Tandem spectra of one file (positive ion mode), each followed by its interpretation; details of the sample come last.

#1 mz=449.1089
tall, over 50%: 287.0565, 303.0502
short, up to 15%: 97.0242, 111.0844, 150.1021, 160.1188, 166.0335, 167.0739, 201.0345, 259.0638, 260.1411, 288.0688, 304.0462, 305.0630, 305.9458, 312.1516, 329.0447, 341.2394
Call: The ion is C21H21O11+. (p = 1.00). Retention 3.4 min.
Peak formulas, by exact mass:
- 303.0502 = C15H11O7+
- 287.0565 = C15H11O6+

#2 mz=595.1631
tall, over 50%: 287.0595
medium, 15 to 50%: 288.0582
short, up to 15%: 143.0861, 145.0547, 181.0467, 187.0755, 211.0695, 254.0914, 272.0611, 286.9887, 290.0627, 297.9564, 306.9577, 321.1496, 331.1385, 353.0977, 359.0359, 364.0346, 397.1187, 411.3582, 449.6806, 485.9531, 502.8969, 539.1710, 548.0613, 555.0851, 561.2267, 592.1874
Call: The ion is C27H31O15+. Class: Flavonoids. (p = 0.99). Retention 3.3 min.
Peak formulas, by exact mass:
- 331.1385 = C15H23O8+
- 321.1496 = C21H21O3+
- 287.0595 = C8H15O11+
- 286.9887 = C6H7O13+
- 187.0755 = C12H11O2+
- 143.0861 = C11H11+

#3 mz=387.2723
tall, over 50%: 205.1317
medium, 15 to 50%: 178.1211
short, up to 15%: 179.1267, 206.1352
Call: The ion is C20H36N4NaO2+. (p = 0.98). Retention 3.5 min.
Peak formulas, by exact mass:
- 205.1317 = C10H18N2NaO+
- 178.1211 = C9H17NNaO+

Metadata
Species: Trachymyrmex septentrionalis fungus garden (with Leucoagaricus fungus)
Instrument: maXis
Method: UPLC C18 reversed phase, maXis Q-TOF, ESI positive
Extract: dichloromethane-methanol 2:1
Latitude and longitude as deposited: 35.86 N, 78.76 W
Setting: North Carolina (colony collection site)
Material: fungus garden
Health: healthy
Title: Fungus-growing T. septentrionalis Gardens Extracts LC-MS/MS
